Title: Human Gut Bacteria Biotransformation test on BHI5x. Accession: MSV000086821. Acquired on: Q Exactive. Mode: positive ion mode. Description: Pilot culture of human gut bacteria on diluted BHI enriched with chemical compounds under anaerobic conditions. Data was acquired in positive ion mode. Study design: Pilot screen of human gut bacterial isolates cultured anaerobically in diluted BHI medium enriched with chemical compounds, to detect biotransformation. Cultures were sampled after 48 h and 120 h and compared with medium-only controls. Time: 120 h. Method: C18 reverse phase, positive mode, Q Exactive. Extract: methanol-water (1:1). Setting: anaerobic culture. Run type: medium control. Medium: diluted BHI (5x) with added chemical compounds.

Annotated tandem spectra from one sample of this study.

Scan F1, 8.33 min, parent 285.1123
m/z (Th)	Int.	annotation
107.049	35	C7H7O+
146.036	52
161.060	812	C10H9O2+
193.065	44	C14H9O+ (C3H8O3 lost)
221.060	196	C15H9O2+ (C2H8O2 lost)
225.092	287	C15H13O2+ (C2H4O2 lost)
240.233	37
253.086	842	C16H13O3+ (CH4O lost)
254.093	40
270.089	46
285.112	999	C17H17O4+ precursor
Assignment: Ion formula C17H17O4+; adduct and structure open.

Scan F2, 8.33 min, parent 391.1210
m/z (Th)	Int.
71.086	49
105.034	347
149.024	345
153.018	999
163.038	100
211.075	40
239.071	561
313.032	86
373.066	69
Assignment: Unknown.

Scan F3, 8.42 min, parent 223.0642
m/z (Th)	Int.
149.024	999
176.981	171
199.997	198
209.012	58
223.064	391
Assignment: No annotation.

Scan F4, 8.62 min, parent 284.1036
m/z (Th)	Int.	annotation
185.071	526	C11H9N2O+ (C4H5NO2 lost)
213.066	475	C12H9N2O2+ (C3H5NO lost)
238.098	999	C14H12N3O+ (CH2O2 lost)
284.103	664	C15H14N3O3+ precursor
Assignment: Ion C15H14N3O3+, likely [M+H]+ of C15H13N3O3; structure open.
Candidates for C15H13N3O3 [M+H]+, with the chance of each: 2-(9H-pyrido[3,4-b]indole-3-carbonylamino)propanoic acid, CC(NC(=O)c1cc2c(cn1)[nH]c1ccccc12)C(=O)O, p=29%; CC(NC(=O)c1nccc2c1[nH]c1ccccc12)C(=O)O (in silico), p=15%; something else, p=56%

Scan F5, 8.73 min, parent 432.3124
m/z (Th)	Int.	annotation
76.040	486	C2H6NO2+
81.070	208	C6H9+
95.086	123	C7H11+
135.117	251	C10H15+
147.117	125	C11H15+
149.133	122	C11H17+
158.082	209	C7H12NO3+
159.117	134	C12H15+
161.133	282	C12H17+
175.148	280	C13H19+
201.164	207	C15H21+
321.258	407	C24H33+
339.270	504	C24H35O+ (C2H7NO3 lost)
414.301	999	C26H40NO3+ (H2O lost)
Assignment: Neutral formula C26H43NO5 ([M+H-H2O]+); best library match Glycoursodeoxycholic acid, SMILES CC(CCC(=O)NCC(=O)O)C1CCC2C3C(O)CC4CC(O)CCC4(C)C3CCC12C.

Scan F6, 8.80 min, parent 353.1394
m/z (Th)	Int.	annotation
107.049	65	C7H7O+
131.049	89	C9H7O+
137.060	118	C8H9O2+
147.044	999	C9H7O2+
159.044	608	C10H7O2+
161.060	61	C10H9O2+
189.055	130	C11H9O3+
191.070	603	C11H11O3+
194.101	83
223.076	106	C15H11O2+
255.102	297	C16H15O3+ (C5H6O2 lost)
284.154	81
312.150	108
353.141	107	C21H21O5+ precursor
Assignment: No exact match. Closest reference: Demethoxycurcumin, COc1cc(C=CC(=O)CC(=O)C=Cc2ccc(O)cc2)ccc1O ([M+H]+ 339.1227), shifted by +14.0157 (+CH2). Likely C21H20O5, observed as [M+H]+. Probably one more CH2 (methylated form or homolog); the site is not known. The link is tentative.

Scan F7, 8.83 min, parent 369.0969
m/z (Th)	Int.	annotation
137.060	80	C8H9O2+
145.029	297	C9H5O2+
163.039	133	C9H7O3+
165.055	87	C9H9O3+
177.055	966	C10H9O3+
191.034	593	C10H7O4+
193.049	195	C10H9O4+
263.072	96
291.066	76	C18H11O4+ (C2H6O3 lost)
295.097	90	C18H15O4+ (C2H2O3 lost)
309.076	83	C18H13O5+ (C2H4O2 lost)
323.092	143	C19H15O5+ (CH2O2 lost)
351.087	201	C20H15O6+ (H2O lost)
369.097	999	C20H17O7+ precursor
Assignment: Ion formula C20H17O7+; adduct and structure open.

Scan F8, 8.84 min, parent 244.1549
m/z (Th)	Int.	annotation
57.070	283	C4H9+
85.065	207	C5H9O+
86.097	999	C5H12N+
132.102	257	C6H14NO2+
198.149	233	C11H20NO2+ (CH2O2 lost)
Assignment: Ion formula C12H22NO4+; adduct and structure open.

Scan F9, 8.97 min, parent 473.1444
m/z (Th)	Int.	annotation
107.049	999	C7H7O+
233.045	120	C12H9O5+
261.040	147	C13H9O6+
275.056	75	C14H11O6+
303.050	269	C15H11O7+
317.066	302	C16H13O7+
335.077	75	C16H15O8+
409.091	82	C22H17O8+ (C2H8O2 lost)
423.109	82	C23H19O8+ (CH6O2 lost)
441.118	155	C23H21O9+ (CH4O lost)
Assignment: Tentative composition C24H25O10+.

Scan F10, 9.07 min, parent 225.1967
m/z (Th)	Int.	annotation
55.055	19	C4H7+
61.040	31
83.086	38	C6H11+
100.112	369	C6H14N+
101.950	66
119.961	25
143.118	60	C7H15N2O+ (C6H10 lost)
160.988	38
225.196	999	C13H25N2O+ precursor
Assignment: Dicyclohexylurea, O=C(NC1CCCCC1)NC1CCCCC1; C13H24N2O, [M+H]+. No standard was run. Class: Organic carbonic acids and derivatives.
Candidates for C13H24N2O [M+H]+, with the chance of each: Dicyclohexylurea, O=C(NC1CCCCC1)NC1CCCCC1, p=93%; something else, p=7%

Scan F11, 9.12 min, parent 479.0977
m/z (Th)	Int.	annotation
151.018	34
158.890	33
257.045	585	C14H9O5+
270.052	34
271.061	56	C15H11O5+
286.047	41
287.055	171	C15H11O6+
297.039	170	C16H9O6+
304.262	33
370.178	38
435.109	322	C24H19O8+ (CO2 lost)
452.145	34
461.089	97	C25H17O9+ (H2O lost)
479.098	999	C25H19O10+ precursor
Assignment: Ion formula C25H19O10+; adduct and structure open.

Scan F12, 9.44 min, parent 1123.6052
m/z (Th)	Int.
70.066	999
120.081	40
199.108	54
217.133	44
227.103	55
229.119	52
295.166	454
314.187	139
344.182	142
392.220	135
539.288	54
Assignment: Unknown.

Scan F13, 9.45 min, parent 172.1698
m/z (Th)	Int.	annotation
57.071	48	C4H9+
74.060	43	C3H8NO+ (C7H14 lost)
88.076	167	C4H10NO+ (C6H12 lost)
89.940	33
100.112	32	C6H14N+ (C4H8O lost)
101.116	49
102.092	92	C5H12NO+ (C5H10 lost)
107.951	34
109.102	50	C8H13+ (C2H9NO lost)
116.107	34	C6H14NO+ (C4H8 lost)
130.967	122
143.150	46
148.977	144
172.170	999	C10H22NO+ precursor
Assignment: Ion C10H22NO+, likely [M+H]+ of C10H21NO; structure open.
Candidates for C10H21NO [M+H]+, with the chance of each: Decanamide, CCCCCCCCCC(N)=O, p=12%; N,N-Dimethyloctanamide, CCCCCCCC(=O)N(C)C, p=7%; something else, p=81%

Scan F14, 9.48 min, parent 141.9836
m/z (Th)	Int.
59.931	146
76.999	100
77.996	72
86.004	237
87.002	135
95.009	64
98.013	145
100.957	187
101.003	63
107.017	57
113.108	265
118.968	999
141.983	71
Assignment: Unknown.

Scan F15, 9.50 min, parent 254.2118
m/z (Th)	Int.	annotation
67.055	104	C5H7+
69.070	167	C5H9+
81.070	144	C6H9+
95.086	268	C7H11+
109.101	200	C8H13+
121.101	123	C9H13+
135.117	147	C10H15+
138.128	88	C9H16N+
152.144	106	C10H18N+
166.159	96	C11H20N+ (C4H8O2 lost)
191.180	106	C14H23+ (CH5NO2 lost)
208.206	379	C14H26N+ (CH2O2 lost)
236.202	133	C15H26NO+ (H2O lost)
254.212	999	C15H28NO2+ precursor
Assignment: Ion formula C15H28NO2+; adduct and structure open.

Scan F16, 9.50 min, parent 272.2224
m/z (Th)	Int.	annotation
67.055	41	C5H7+
69.070	52	C5H9+
81.070	50	C6H9+
95.086	102	C7H11+
109.101	71	C8H13+
121.101	51	C9H13+
135.117	65	C10H15+
138.128	54	C9H16N+
152.144	76	C10H18N+
191.179	65	C14H23+ (CH7NO3 lost)
208.206	167	C14H26N+ (CH2O2 + H2O lost)
226.216	41	C14H28NO+ (CH2O2 lost)
236.201	107	C15H26NO+ (2 H2O lost)
254.212	999	C15H28NO2+ (H2O lost)
Assignment: Ion C15H30NO3+, likely [M+H]+ of C15H29NO3; structure open.
Candidates for C15H29NO3 [M+H]+, with the chance of each: 15-amino-15-oxopentadecanoic acid, NC(=O)CCCCCCCCCCCCCC(=O)O (in silico), p=16%; something else, p=84%

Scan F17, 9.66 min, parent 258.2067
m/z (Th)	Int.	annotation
81.070	80	C6H9+
83.086	69	C6H11+
93.070	42	C7H9+
95.086	61	C7H11+
97.101	50	C7H13+
107.086	68	C8H11+
121.101	57	C9H13+
163.148	176	C12H19+ (C2H9NO3 lost)
173.133	86	C13H17+ (CH11NO3 lost)
180.175	220	C12H22N+ (C2H6O3 lost)
181.159	75	C12H21O+ (C2H7NO2 lost)
198.185	40	C12H24NO+ (C2H4O2 lost)
208.170	97	C13H22NO+ (CH6O2 lost)
226.180	999	C13H24NO2+ (CH4O lost)
Assignment: Ion formula C14H28NO3+; adduct and structure open.

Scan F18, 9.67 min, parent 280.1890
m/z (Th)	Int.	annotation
125.096	169	C8H13O+
137.096	406	C9H13O+
151.112	339	C10H15O+
179.107	999	C11H15O2+
192.911	43
235.169	420
280.189	997	C14H27NNaO3+ precursor
Assignment: Ion C14H27NNaO3+, likely [M+Na]+ of C14H27NO3; structure open. Another ion of the same compound would help confirm this.

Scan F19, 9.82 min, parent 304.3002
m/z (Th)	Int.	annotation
58.066	128	C3H8N+
91.054	378	C7H7+
212.237	197	C14H30N+ (C7H8 lost)
304.300	999	C21H38N+ precursor
Assignment: Ion formula C21H38N+; adduct and structure open.

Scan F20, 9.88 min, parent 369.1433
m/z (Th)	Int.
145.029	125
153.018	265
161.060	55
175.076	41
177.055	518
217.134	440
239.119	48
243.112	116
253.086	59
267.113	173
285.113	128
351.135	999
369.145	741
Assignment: No annotation.

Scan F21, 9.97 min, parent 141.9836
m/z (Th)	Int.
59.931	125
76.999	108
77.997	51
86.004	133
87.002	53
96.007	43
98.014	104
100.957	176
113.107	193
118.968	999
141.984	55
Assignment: No annotation.

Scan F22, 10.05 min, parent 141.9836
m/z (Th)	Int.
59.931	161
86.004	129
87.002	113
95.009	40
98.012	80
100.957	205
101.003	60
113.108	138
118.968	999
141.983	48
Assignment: No confident match or formula.

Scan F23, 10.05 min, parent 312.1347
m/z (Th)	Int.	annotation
185.071	222	C11H9N2O+
213.066	204	C12H9N2O2+ (C5H9NO lost)
248.119	86	C16H14N3+ (CH2O2 + H2O lost)
266.129	999	C16H16N3O+ (CH2O2 lost)
312.135	414	C17H18N3O3+ precursor
Assignment: Ion C17H18N3O3+, likely [M+H]+ of C17H17N3O3; structure open.
Candidates for C17H17N3O3 [M+H]+, with the chance of each: CC(C)C(NC(=O)c1cc2c(cn1)[nH]c1ccccc12)C(=O)O, p=31%; CC(C)C(NC(=O)c1nccc2c1[nH]c1ccccc12)C(=O)O (in silico), p=9%; something else, p=60%

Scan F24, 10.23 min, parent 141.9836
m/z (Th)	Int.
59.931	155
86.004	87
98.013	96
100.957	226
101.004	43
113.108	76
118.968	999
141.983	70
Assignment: Unknown.

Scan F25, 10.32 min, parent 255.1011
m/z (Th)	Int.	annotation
57.071	42	C4H9+
72.919	39
81.070	72	C6H9+
107.049	114	C7H7O+
109.101	54
131.049	415	C9H7O+
137.060	57	C8H9O2+
149.060	42	C9H9O2+
161.060	130	C10H9O2+ (C6H6O lost)
195.081	445	C14H11O+ (C2H4O2 lost)
223.076	950	C15H11O2+ (CH4O lost)
237.186	51
255.102	999	C16H15O3+ precursor
Assignment: Ion formula C16H15O3+; adduct and structure open.

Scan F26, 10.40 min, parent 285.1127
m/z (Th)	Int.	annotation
137.060	40	C8H9O2+
146.037	62
161.060	918	C10H9O2+
193.065	58	C14H9O+ (C3H8O3 lost)
221.060	152	C15H9O2+ (C2H8O2 lost)
225.091	303	C15H13O2+ (C2H4O2 lost)
253.086	780	C16H13O3+ (CH4O lost)
285.112	999	C17H17O4+ precursor
Assignment: Ion formula C17H17O4+; adduct and structure open.

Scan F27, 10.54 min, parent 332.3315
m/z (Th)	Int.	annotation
58.066	135	C3H8N+
91.054	376	C7H7+
240.269	228	C16H34N+ (C7H8 lost)
332.331	999	C23H42N+ precursor
Assignment: Ion formula C23H42N+; adduct and structure open.

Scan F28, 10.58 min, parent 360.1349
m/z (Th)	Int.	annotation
74.097	62
169.076	43	C11H9N2+
185.071	542	C11H9N2O+
213.066	341	C12H9N2O2+
296.118	52	C20H14N3+ (CH2O2 + H2O lost)
314.129	999	C20H16N3O+ (CH2O2 lost)
360.134	573	C21H18N3O3+ precursor
Assignment: Ion formula C21H18N3O3+; adduct and structure open.

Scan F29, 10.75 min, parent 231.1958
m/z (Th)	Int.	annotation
61.036	59
69.071	289	C5H9+
82.969	67
97.065	128	C6H9O+
97.101	572	C7H13+
111.117	430	C8H15+
120.156	59
121.102	119	C9H13+
139.112	521
157.123	999	C9H17O2+ (C4H10O lost)
219.081	67
Assignment: Ion C13H27O3+, likely [M+H]+ of C13H26O3; structure open.

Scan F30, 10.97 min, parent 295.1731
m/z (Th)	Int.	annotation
57.071	58	C4H9+
69.070	115	C5H9+
90.977	124
105.070	193	C8H9+
133.065	374	C9H9O+
134.073	169	C9H10O+•
135.081	999	C9H11O+
151.076	210	C9H11O2+
165.037	380	C9H9OS+
167.052	98	C9H11OS+
179.053	180	C10H11OS+
277.163	234	C17H25OS+ (H2O lost)
277.216	57
295.175	179	C17H27O2S+ precursor
Assignment: Tentative composition C17H27O2S+.

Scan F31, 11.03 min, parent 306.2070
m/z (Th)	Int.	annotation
57.070	194	C4H9+
71.086	322	C5H11+
149.024	999	C8H5O3+
176.071	447	C10H10NO2+
194.082	86	C10H12NO3+
Assignment: Ion C18H28NO3+, likely [M+H]+ of C18H27NO3; structure open.
Candidates for C18H27NO3 [M+H]+, with the chance of each: CCCCCCCCOC(=O)c1ccccc1C(=O)N(C)C (in silico), p=10%; something else, p=90%

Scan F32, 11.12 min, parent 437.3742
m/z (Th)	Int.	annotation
81.070	478	C6H9+
95.086	533	C7H11+
107.086	202	C8H11+
109.101	255	C8H13+
121.101	293	C9H13+
135.117	213	C10H15+
145.101	233	C11H13+
367.301	254
384.327	526	C26H42NO+ (2 H2O + NH3 lost)
385.311	862
402.338	999	C26H44NO2+ (H2O + NH3 lost)
403.321	280
420.347	314	C26H46NO3+ (NH3 lost)
437.374	576	C26H49N2O3+ precursor
Assignment: Best formula C26H48N2O3 as [M+H]+; not identified further.

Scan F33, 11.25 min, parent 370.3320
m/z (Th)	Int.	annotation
57.071	188	C4H9+
67.055	374	C5H7+
69.071	222	C5H9+
74.097	873	C4H12N+
81.070	926	C6H9+
83.086	366	C6H11+
95.086	968	C7H11+
97.102	214	C7H13+
109.101	556	C8H13+
123.117	189	C9H15+
228.197	198	C13H26NO2+
317.285	222	C22H37O+ (2 H2O + NH3 lost)
335.295	999	C22H39O2+ (H2O + NH3 lost)
352.322	343	C22H42NO2+ (H2O lost)
Assignment: Ion C22H44NO3+, likely [M+H]+ of C22H43NO3; structure open.
